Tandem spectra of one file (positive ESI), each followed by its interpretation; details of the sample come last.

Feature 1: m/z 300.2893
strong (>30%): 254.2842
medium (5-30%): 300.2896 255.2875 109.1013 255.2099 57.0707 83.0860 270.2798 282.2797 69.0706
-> Likely formula C18H37NO2 ([M+H]+, ion C18H38NO2+). (p = 0.85). RT = 372 s.
Annotated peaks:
- 300.2896 C18H38NO2+ (precursor)
- 282.2797 C18H36NO+ (loss of H2O)
- 270.2798 C17H36NO+ (loss of CH2O)
- 254.2842 C17H36N+ (loss of CH2O2)
- 109.1013 C8H13+ (loss of C10H25NO2)
- 83.0860 C6H11+
- 69.0706 C5H9+
- 57.0707 C4H9+
Candidates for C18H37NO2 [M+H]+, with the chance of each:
- 2-aminooctadecanoic acid, CCCCCCCCCCCCCCCCC(N)C(=O)O: 6%
- 3-dehydro-sphinganine, CCCCCCCCCCCCCCCC(=O)C(N)CO: 5%
- not listed: 89%

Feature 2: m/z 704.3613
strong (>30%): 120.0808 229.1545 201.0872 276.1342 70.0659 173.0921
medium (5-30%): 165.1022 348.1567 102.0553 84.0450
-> Composition C33H50N7O10+; not identified further. Likely class: Polypeptides. (p = 0.96). RT = 186 s.
Annotated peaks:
- 276.1342 C14H18N3O3+
- 229.1545 C11H21N2O3+
- 201.0872 C8H13N2O4+
- 173.0921 C7H13N2O3+
- 165.1022 C9H13N2O+
- 120.0808 C8H10N+
- 102.0553 C4H8NO2+
- 84.0450 C4H6NO+
- 70.0659 C4H8N+

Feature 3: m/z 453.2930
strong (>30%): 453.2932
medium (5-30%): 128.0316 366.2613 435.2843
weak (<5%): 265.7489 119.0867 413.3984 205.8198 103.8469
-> Likely formula C22H42N2O6 ([M+Na]+, ion C22H42N2NaO6+). (p = 0.94). RT = 378 s.
Annotated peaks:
- 453.2932 C22H42N2NaO6+ (precursor)
- 435.2843 C22H40N2NaO5+ (loss of H2O)
- 366.2613 C19H37NNaO4+ (loss of C3H5NO2)
- 128.0316 C3H7NNaO3+
Candidates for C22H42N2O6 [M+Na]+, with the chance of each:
- N-3-hydroxy-13-methyl-hexadecanoyl glycyl-serine, CC(C)CCCCCCCCCCCC(O)CC(=O)NCC(=O)NC(CO)C(=O)O: 9%
- CCCCCCCCCCCCCCCC(=O)NC(CO)C(=O)NC(CO)C(=O)O (in silico): 4%
- not listed: 87%

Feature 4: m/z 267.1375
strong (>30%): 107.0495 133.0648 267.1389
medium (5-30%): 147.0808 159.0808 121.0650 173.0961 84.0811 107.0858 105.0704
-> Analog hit: Enterodiol | OCC(Cc1cccc(O)c1)C(CO)Cc1cccc(O)c1 | [M+H-H2O]+ | delta -18.0106 | -H2O. (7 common, 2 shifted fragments) That gives C18H19O2+. The link is tentative. RT = 223 s.
Annotated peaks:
- 267.1389 C18H19O2+ (precursor)
- 173.0961 C12H13O+ (loss of C6H6O)
- 159.0808 C11H11O+ (loss of C7H8O)
- 147.0808 C10H11O+ (loss of C8H8O)
- 133.0648 C9H9O+ (loss of C9H10O)
- 121.0650 C8H9O+ (loss of C10H10O)
- 107.0495 C7H7O+ (loss of C11H12O)
- 105.0704 C8H9+ (loss of C10H10O2)

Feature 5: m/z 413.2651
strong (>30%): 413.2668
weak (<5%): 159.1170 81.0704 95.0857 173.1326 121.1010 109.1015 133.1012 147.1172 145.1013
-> Likely formula C24H38O4 ([M+Na]+, ion C24H38NaO4+). (p = 0.96). RT = 309 s.
Annotated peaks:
- 413.2668 C24H38NaO4+ (precursor)
- 173.1326 C13H17+
- 159.1170 C12H15+
- 147.1172 C11H15+
- 145.1013 C11H13+
- 133.1012 C10H13+
- 121.1010 C9H13+
- 109.1015 C8H13+
- 95.0857 C7H11+
- 81.0704 C6H9+
Candidates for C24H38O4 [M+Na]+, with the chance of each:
- 3a,7k-chenodeoxy-cholic-acid, CC(CCC(=O)O)C1CCC2C3C(=O)CC4CC(O)CCC4(C)C3CCC12C: 19%
- CC(CCC(=O)O)C1CCC2C3CC(=O)C4CC(O)CCC4(C)C3CCC12C: 9%
- not listed: 72%

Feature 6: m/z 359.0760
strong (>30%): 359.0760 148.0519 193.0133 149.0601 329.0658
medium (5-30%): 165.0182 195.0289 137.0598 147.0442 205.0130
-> Likely formula C18H14O8 ([M+H]+, ion C18H15O8+). Likely class: Coumarinolignans. (p = 1.00). RT = 176 s.
Annotated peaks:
- 359.0760 C18H15O8+ (precursor)
- 329.0658 C17H13O7+ (loss of CH2O)
- 195.0289 C9H7O5+ (loss of C9H8O3)
- 193.0133 C9H5O5+ (loss of C9H10O3)
- 165.0182 C8H5O4+ (loss of C10H10O4)
- 149.0601 C9H9O2+
- 148.0519 C9H8O2+•
- 147.0442 C9H7O2+
- 137.0598 C8H9O2+
Candidates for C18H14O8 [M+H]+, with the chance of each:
- O=c1ccc2cc3c(c(O)c2o1)OC(CO)C(c1ccc(O)c(O)c1)O3 (in silico): 6%
- O=c1ccc2cc(O)c3c(c2o1)OC(CO)C(c1ccc(O)c(O)c1)O3 (in silico): 6%
- not listed: 88%

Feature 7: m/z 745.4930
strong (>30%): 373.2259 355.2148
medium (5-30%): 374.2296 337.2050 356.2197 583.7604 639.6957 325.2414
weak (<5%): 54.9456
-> No confident match or formula. RT = 325 s

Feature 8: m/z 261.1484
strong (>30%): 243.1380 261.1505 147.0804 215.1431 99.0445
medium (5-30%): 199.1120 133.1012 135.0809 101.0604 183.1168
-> No confident match or formula. RT = 352 s

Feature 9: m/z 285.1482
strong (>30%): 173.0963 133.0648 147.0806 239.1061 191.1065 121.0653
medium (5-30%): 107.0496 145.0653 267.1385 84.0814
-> Precursor ion composition C18H21O3+; no structure assigned. RT = 192 s.
Annotated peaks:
- 267.1385 C18H19O2+ (loss of H2O)
- 239.1061 C16H15O2+ (loss of C2H6O)
- 191.1065 C12H15O2+ (loss of C6H6O)
- 173.0963 C12H13O+ (loss of C6H8O2)
- 147.0806 C10H11O+ (loss of C8H10O2)
- 145.0653 C10H9O+ (loss of C8H12O2)
- 133.0648 C9H9O+ (loss of C9H12O2)
- 121.0653 C8H9O+ (loss of C10H12O2)
- 107.0496 C7H7O+ (loss of C11H14O2)

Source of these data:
Species: Rattus norvegicus
Acquired on: Q Exactive
Material: feces
Treatment: prebiotic diet (GOS and polydextrose)
Method: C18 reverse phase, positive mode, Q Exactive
Latitude and longitude as deposited: 42.06 N, 87.67 W
Extract: methanol-water methanol-water (1:1)
Time: time point 2
Strain: Sprague Dawley
Dataset: ONR Primary - Stool and Plasma
